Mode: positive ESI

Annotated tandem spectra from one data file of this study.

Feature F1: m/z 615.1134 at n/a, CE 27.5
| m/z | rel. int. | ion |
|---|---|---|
| 121.0290 | 4 | C7H5O2+ |
| 183.0288 | 2 | C8H7O5+ |
| 389.0656 | 3 | C22H13O7+ |
| 404.0530 | 4 | C22H12O8+• |
| 418.0692 | 5 | C23H14O8+• |
| 419.0776 | 11 | C23H15O8+ |
| 420.0475 | 3 | C22H12O9+• |
| 465.0477 | 3 | C23H13O11+ |
| 539.0612 | 2 | C29H15O11+ (C3H8O2 lost) |
| 565.0770 | 2 | C31H17O11+ (CH6O2 lost) |
| 582.0807 | 2 | C31H18O12+• |
| 585.0665 | 4 | C30H17O13+ (C2H6 lost) |
| 597.1037 | 2 | C32H21O12+ (H2O lost) |
| 615.1138 | 100 | C32H23O13+ (precursor) |
ID: Likely formula C32H22O13 ([M+H]+, ion C32H23O13+). (p = 0.99)

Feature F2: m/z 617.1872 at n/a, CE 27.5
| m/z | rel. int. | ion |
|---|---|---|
| 69.0708 | 26 | C5H9+ |
| 270.0526 | 8 |  |
| 286.0475 | 25 | C15H10O6+• |
| 298.0476 | 6 |  |
| 301.0710 | 35 | C16H13O6+ |
| 313.0709 | 41 | C17H13O6+ |
| 369.1337 | 100 | C21H21O6+ |
ID: Likely formula C30H32O14 ([M+H]+, ion C30H33O14+). (p = 0.90)

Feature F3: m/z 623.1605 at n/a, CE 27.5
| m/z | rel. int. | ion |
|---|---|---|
| 69.0350 | 6 |  |
| 81.0342 | 5 | C5H5O+ |
| 85.0291 | 8 | C4H5O2+ |
| 109.0288 | 4 |  |
| 127.0393 | 6 | C6H7O3+ |
| 317.0653 | 4 |  |
| 327.0503 | 8 | C17H11O7+ |
| 345.0607 | 29 | C17H13O8+ |
| 360.0839 | 9 |  |
| 375.1074 | 100 | C19H19O8+ |
ID: Likely formula C28H30O16 ([M+H]+, ion C28H31O16+). (p = 0.98)

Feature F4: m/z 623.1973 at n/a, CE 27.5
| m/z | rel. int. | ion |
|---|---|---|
| 287.0555 | 4 | C15H11O6+ |
| 297.0395 | 9 | C16H9O6+ |
| 300.0626 | 4 |  |
| 302.0433 | 4 |  |
| 315.0500 | 32 | C16H11O7+ |
| 315.0866 | 18 | C17H15O6+ |
| 317.0660 | 6 | C16H13O7+ |
| 327.0502 | 12 | C17H11O7+ |
| 330.0739 | 7 |  |
| 342.0741 | 3 |  |
| 345.0600 | 38 | C17H13O8+ |
| 345.0977 | 67 | C18H17O7+ |
| 360.0843 | 13 | C18H16O8+• |
| 375.1077 | 100 | C19H19O8+ |
ID: Tentative composition C29H35O15+. (p = 0.81)

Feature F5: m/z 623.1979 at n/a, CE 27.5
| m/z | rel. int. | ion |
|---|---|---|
| 81.0706 | 4 |  |
| 255.0655 | 20 | C15H11O4+ |
| 287.0558 | 5 | C15H11O6+ |
| 297.0394 | 12 | C16H9O6+ |
| 312.0629 | 4 |  |
| 315.0501 | 43 | C16H11O7+ |
| 330.0735 | 10 |  |
| 345.0971 | 100 | C18H17O7+ |
ID: Likely formula C29H34O15 ([M+H]+, ion C29H35O15+). (p = 0.97)

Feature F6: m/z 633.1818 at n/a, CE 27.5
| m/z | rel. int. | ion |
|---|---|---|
| 85.0291 | 3 |  |
| 168.0054 | 6 |  |
| 169.0133 | 7 | C7H5O5+ |
| 183.0289 | 15 | C8H7O5+ |
| 183.0807 | 6 | C13H11O+ |
| 186.0161 | 3 |  |
| 310.0473 | 4 |  |
| 325.0708 | 5 | C18H13O6+ |
| 334.0839 | 3 |  |
| 337.0706 | 17 | C19H13O6+ |
| 351.0865 | 5 | C20H15O6+ |
| 352.0940 | 6 |  |
| 367.1177 | 100 | C21H19O6+ |
| 385.1281 | 6 | C21H21O7+ |
ID: Likely formula C30H32O15 ([M+H]+, ion C30H33O15+). (p = 0.93)

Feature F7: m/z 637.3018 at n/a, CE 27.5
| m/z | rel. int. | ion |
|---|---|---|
| 421.2390 | 10 |  |
| 429.2087 | 13 | C29H25N4+ |
| 443.2260 | 8 |  |
| 458.2502 | 7 | C33H32NO+ |
| 459.2191 | 9 |  |
| 461.1925 | 8 | C35H25O+ |
| 485.2349 | 16 |  |
| 503.2445 | 19 |  |
| 517.2612 | 9 |  |
| 535.2714 | 24 | C33H35N4O3+ |
| 545.2552 | 79 | C34H33N4O3+ (C3H8O3 lost) |
| 573.2501 | 20 | C35H33N4O4+ (C2H8O2 lost) |
| 605.2763 | 66 | C36H37N4O5+ (CH4O lost) |
| 637.3026 | 100 | C37H41N4O6+ (precursor) |
ID: Likely formula C37H40N4O6 ([M+H]+, ion C37H41N4O6+). Likely class: Tetrapyrroles and derivatives. (p = 0.97).
Chance of each structure for C37H40N4O6 [M+H]+: C=Cc1c(C)c2cc3[nH]c(cc4nc(c(CC(=O)OC)c5nc(cc1[nH]2)C(C)=C5C(=O)OC)C(CCC(=O)OC)C4C)c(C)c3C=C, p=0.23 | not listed, p=0.77

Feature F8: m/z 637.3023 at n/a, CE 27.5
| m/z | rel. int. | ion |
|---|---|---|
| 59.0501 | 7 | C3H7O+ |
| 405.2085 | 5 | C27H25N4+ |
| 417.1639 | 4 |  |
| 431.1806 | 5 | C34H23+ |
| 432.1917 | 6 | C25H26N3O4+ |
| 433.2017 | 8 |  |
| 445.2031 | 3 |  |
| 459.2206 | 4 |  |
| 490.2366 | 3 |  |
| 491.2452 | 5 | C31H31N4O2+ |
| 519.2399 | 25 | C32H31N4O3+ |
| 577.2814 | 14 | C35H37N4O4+ (C2H4O2 lost) |
| 579.2596 | 4 | C34H35N4O5+ (C3H6O lost) |
| 637.3029 | 100 | C37H41N4O6+ (precursor) |
ID: Likely formula C37H40N4O6 ([M+H]+, ion C37H41N4O6+). Likely class: Tetrapyrroles and derivatives. (p = 0.94)

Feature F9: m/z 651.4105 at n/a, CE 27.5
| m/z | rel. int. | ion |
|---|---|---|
| 55.0552 | 24 | C4H7+ |
| 67.0551 | 100 | C5H7+ |
| 69.0344 | 25 | C4H5O+ |
| 79.0550 | 34 | C6H7+ |
| 81.0342 | 40 | C5H5O+ |
| 81.0706 | 55 | C6H9+ |
| 91.0548 | 33 | C7H7+ |
| 93.0705 | 38 | C7H9+ |
| 95.0862 | 35 | C7H11+ |
| 105.0704 | 23 | C8H9+ |
| 109.1016 | 60 | C8H13+ |
| 119.0859 | 23 | C9H11+ |
| 229.1436 | 30 | C12H21O4+ |
| 633.4009 | 39 | C36H57O9+ (H2O lost) |
ID: Composition C36H59O10+; not identified further. (p = 0.99)

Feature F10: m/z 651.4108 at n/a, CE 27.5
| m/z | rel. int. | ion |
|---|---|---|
| 55.0552 | 30 | C4H7+ |
| 67.0551 | 100 | C5H7+ |
| 79.0550 | 33 | C6H7+ |
| 81.0343 | 49 | C5H5O+ |
| 81.0706 | 58 | C6H9+ |
| 91.0550 | 32 | C7H7+ |
| 93.0705 | 34 | C7H9+ |
| 95.0861 | 49 | C7H11+ |
| 107.0861 | 27 | C8H11+ |
| 109.1017 | 68 | C8H13+ |
| 229.1434 | 34 | C12H21O4+ |
| 619.2570 | 26 |  |
| 633.4012 | 31 | C36H57O9+ (H2O lost) |
| 651.4040 | 26 | C36H59O10+ (precursor) |
ID: Composition C36H59O10+; not identified further. (p = 0.99)

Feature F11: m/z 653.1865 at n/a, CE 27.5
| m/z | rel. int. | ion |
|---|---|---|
| 167.0343 | 3 |  |
| 283.0602 | 3 |  |
| 300.0629 | 19 | C16H12O6+• |
| 315.0862 | 100 | C17H15O6+ |
ID: Composition C33H33O14+; not identified further. Likely class: Isoflavonoids. (p = 1.00)

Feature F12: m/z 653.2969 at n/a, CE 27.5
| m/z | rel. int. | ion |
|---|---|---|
| 209.1074 | 3 |  |
| 225.1399 | 4 |  |
| 431.1862 | 5 |  |
| 443.1883 | 4 |  |
| 459.2201 | 4 |  |
| 487.2151 | 10 |  |
| 501.2262 | 4 |  |
| 519.2366 | 5 |  |
| 533.2528 | 4 |  |
| 561.2501 | 81 | C34H33N4O4+ (C3H8O3 lost) |
| 589.2434 | 7 | C35H33N4O5+ (C2H8O2 lost) |
| 621.2710 | 100 | C36H37N4O6+ (CH4O lost) |
| 622.2727 | 4 |  |
| 653.2947 | 5 | C37H41N4O7+ (precursor) |
ID: Likely formula C37H40N4O7 ([M+H]+, ion C37H41N4O7+). Likely class: Tetrapyrroles and derivatives. (p = 0.96).
Chance of each structure for C37H40N4O7 [M+H]+: C=Cc1c2[nH]c(c1C)C=C1N=C(C(=C(O)C(=O)OC)C3=NC(=CC4=NC(=C2)C(C)=C4CC)C(C)=C3C(=O)OC)C(CCC(=O)OC)C1C, p=0.14 | C=Cc1c(C)c2cc3nc(c4c5nc(cc6[nH]c(cc1[nH]2)c(C)c6CC)C(C)=C5C(=O)OC4(OC)C(=O)OC)C(CCC(=O)OC)C3C, p=0.08 | not listed, p=0.78

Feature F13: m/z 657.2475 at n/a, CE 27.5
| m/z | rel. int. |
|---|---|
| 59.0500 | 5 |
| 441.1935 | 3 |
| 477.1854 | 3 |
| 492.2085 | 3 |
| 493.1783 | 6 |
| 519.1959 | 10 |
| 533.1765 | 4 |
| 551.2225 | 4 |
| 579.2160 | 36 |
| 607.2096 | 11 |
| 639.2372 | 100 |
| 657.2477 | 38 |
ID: Unassigned.

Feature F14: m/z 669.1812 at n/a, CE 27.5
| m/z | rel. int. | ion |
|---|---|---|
| 81.0342 | 4 |  |
| 91.0549 | 14 | C7H7+ |
| 119.0495 | 24 | C8H7O+ |
| 147.0442 | 20 | C9H7O2+ |
| 168.0056 | 4 |  |
| 175.0392 | 36 | C10H7O3+ |
| 207.0654 | 99 | C11H11O4+ |
| 269.0448 | 3 |  |
| 285.0396 | 8 | C15H9O6+ |
| 286.0473 | 74 | C15H10O6+• |
| 301.0708 | 100 | C16H13O6+ |
| 351.1074 | 7 | C17H19O8+ |
| 369.1177 | 3 |  |
ID: Likely formula C33H32O15 ([M+H]+, ion C33H33O15+). Likely class: Flavonoids. (p = 0.99).
Chance of each structure for C33H32O15 [M+H]+: COc1cc(-c2oc3cc(O)cc(=O)c-3cc2OC2OC(COC(=O)C=Cc3cc(OC)c(O)c(OC)c3)C(O)C(O)C2O)ccc1O (in silico), p=0.09 | COc1cc(C=CC(=O)OCC2OC(Oc3cc4oc(-c5ccc(O)cc5)cc(=O)c4c(O)c3OC)C(O)C(O)C2O)cc(OC)c1O, p=0.05 | COc1cc(-c2cc(=O)c3c(O)cc(OC4OC(COC(=O)C=Cc5cc(OC)c(O)c(OC)c5)C(O)C(O)C4O)cc3o2)ccc1O (in silico), p=0.05 | not listed, p=0.81

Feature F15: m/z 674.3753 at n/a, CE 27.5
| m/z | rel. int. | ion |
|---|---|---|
| 57.0344 | 12 | C3H5O+ |
| 67.0551 | 28 | C5H7+ |
| 69.0707 | 11 | C5H9+ |
| 79.0550 | 18 | C6H7+ |
| 81.0706 | 36 | C6H9+ |
| 91.0549 | 11 | C7H7+ |
| 93.0704 | 32 | C7H9+ |
| 107.0860 | 21 | C8H11+ |
| 121.1015 | 13 | C9H13+ |
| 149.1328 | 12 | C11H17+ |
| 163.1119 | 14 | C11H15O+ |
| 269.1749 | 48 | C15H25O4+ |
| 283.1539 | 43 | C15H23O5+ |
| 477.2852 | 100 | C27H41O7+ |
ID: Likely formula C33H52O13 ([M+NH4]+, ion C33H56NO13+). (p = 0.96)

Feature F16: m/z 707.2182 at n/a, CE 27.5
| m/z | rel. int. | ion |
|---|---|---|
| 81.0342 | 6 | C5H5O+ |
| 97.0654 | 7 | C6H9O+ |
| 259.0601 | 3 |  |
| 267.1592 | 6 | C15H23O4+ |
| 287.0549 | 6 | C15H11O6+ |
| 301.0347 | 4 |  |
| 302.0421 | 4 |  |
| 313.0703 | 5 | C17H13O6+ |
| 315.0499 | 6 | C16H11O7+ |
| 316.0576 | 14 | C16H12O7+• |
| 327.0500 | 14 | C17H11O7+ |
| 369.0970 | 10 | C20H17O7+ |
| 395.1123 | 4 |  |
| 413.1232 | 100 | C22H21O8+ |
ID: Tentative composition C33H39O17+. (p = 0.56)

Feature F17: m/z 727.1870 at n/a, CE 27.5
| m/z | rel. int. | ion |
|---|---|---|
| 91.0549 | 6 | C7H7+ |
| 119.0496 | 15 | C8H7O+ |
| 127.0393 | 4 | C6H7O3+ |
| 147.0442 | 62 | C9H7O2+ |
| 153.0185 | 3 |  |
| 287.0552 | 100 | C15H11O6+ |
ID: Composition C35H35O17+; not identified further. Likely class: Flavonoids. (p = 1.00)

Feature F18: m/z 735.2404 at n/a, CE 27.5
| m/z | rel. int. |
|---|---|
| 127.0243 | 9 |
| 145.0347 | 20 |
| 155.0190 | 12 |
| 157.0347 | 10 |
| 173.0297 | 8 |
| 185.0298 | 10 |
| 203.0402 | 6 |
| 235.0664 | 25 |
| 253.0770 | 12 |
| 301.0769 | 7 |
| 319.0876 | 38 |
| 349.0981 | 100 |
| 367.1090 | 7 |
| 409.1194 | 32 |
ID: No confident match or formula.

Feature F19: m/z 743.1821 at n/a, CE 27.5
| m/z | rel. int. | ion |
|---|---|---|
| 85.0291 | 16 | C4H5O2+ |
| 91.0548 | 7 | C7H7+ |
| 97.0289 | 5 | C5H5O2+ |
| 119.0495 | 17 | C8H7O+ |
| 127.0392 | 4 | C6H7O3+ |
| 137.0234 | 4 |  |
| 147.0441 | 76 | C9H7O2+ |
| 153.0184 | 3 |  |
| 165.0548 | 3 |  |
| 229.0497 | 4 |  |
| 257.0447 | 3 |  |
| 303.0500 | 100 | C15H11O7+ |
| 309.0969 | 4 |  |
ID: Composition C35H35O18+; not identified further. Likely class: Flavonoids. (p = 1.00)

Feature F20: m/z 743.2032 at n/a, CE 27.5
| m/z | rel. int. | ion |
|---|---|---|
| 69.0344 | 4 | C4H5O+ |
| 71.0500 | 8 | C4H7O+ |
| 85.0291 | 12 | C4H5O2+ |
| 97.0290 | 5 | C5H5O2+ |
| 115.0394 | 4 | C5H7O3+ |
| 129.0549 | 3 |  |
| 303.0501 | 100 | C15H11O7+ |
ID: Composition C32H39O20+; not identified further. Likely class: Flavonoids. (p = 1.00)

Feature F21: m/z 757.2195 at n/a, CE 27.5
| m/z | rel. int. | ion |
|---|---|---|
| 69.0344 | 5 | C4H5O+ |
| 71.0500 | 10 | C4H7O+ |
| 85.0292 | 18 | C4H5O2+ |
| 97.0291 | 6 | C5H5O2+ |
| 115.0394 | 5 | C5H7O3+ |
| 129.0550 | 4 |  |
| 153.0186 | 5 | C7H5O4+ |
| 285.0399 | 6 | C15H9O6+ |
| 286.0476 | 40 | C15H10O6+• |
| 301.0711 | 100 | C16H13O6+ |
| 302.0429 | 10 | C15H10O7+• |
| 317.0660 | 92 | C16H13O7+ |
| 463.1234 | 4 |  |
ID: Composition C33H41O20+; not identified further. (p = 1.00)

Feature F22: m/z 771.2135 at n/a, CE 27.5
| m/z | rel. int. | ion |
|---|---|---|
| 71.0500 | 6 | C4H7O+ |
| 85.0291 | 8 | C4H5O2+ |
| 89.0392 | 4 |  |
| 117.0339 | 11 | C8H5O+ |
| 127.0393 | 3 |  |
| 145.0286 | 29 | C9H5O2+ |
| 149.0599 | 4 |  |
| 177.0548 | 50 | C10H9O3+ |
| 287.0551 | 100 | C15H11O6+ |
ID: Composition C37H39O18+; not identified further. Likely class: Flavonoids. (p = 1.00)

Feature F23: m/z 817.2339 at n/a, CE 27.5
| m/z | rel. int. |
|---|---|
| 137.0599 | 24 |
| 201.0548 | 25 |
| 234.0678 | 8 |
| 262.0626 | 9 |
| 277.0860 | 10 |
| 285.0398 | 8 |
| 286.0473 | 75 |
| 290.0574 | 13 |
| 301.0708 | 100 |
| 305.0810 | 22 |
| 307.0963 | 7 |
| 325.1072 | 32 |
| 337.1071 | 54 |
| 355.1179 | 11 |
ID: No confident match or formula.

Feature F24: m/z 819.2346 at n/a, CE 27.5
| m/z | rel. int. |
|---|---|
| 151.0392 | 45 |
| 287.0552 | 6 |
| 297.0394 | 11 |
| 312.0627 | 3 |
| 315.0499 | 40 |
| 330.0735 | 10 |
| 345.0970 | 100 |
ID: Unassigned.

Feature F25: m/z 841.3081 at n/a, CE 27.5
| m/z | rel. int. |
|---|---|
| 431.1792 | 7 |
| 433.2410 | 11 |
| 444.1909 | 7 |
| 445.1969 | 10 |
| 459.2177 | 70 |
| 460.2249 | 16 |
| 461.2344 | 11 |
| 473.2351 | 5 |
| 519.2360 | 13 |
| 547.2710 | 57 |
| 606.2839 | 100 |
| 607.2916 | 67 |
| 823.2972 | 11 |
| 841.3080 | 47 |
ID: No annotation.

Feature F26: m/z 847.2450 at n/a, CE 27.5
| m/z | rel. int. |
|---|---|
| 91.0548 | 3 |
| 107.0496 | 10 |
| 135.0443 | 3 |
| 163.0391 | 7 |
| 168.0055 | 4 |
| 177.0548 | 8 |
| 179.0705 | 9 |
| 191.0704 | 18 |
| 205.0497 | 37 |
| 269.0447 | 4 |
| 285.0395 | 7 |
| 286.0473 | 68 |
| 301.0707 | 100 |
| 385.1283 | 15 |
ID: Unknown.

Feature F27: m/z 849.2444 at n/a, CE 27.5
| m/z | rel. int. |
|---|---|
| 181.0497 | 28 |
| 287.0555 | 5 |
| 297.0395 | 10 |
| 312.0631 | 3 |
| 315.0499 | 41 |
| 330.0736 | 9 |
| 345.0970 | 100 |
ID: Unknown.

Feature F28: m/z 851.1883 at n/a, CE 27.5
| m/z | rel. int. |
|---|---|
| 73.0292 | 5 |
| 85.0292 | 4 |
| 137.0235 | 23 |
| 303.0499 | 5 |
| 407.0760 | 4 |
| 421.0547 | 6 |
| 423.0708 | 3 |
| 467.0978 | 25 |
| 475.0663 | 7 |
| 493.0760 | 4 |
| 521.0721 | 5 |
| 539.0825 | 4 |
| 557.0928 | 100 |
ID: No annotation.

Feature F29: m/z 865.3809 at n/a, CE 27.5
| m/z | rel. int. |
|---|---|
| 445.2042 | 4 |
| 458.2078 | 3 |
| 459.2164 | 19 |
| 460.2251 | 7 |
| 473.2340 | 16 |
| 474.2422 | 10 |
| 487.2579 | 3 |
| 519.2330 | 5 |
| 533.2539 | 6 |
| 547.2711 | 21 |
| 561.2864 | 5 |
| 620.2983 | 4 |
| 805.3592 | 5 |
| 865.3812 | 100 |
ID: Unassigned.

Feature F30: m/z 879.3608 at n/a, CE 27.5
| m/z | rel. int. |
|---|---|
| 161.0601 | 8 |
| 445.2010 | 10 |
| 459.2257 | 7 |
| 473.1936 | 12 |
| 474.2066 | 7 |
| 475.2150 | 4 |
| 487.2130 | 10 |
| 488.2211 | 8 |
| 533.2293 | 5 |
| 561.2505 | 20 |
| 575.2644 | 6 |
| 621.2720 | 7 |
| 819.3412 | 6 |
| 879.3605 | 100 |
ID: Not annotated.
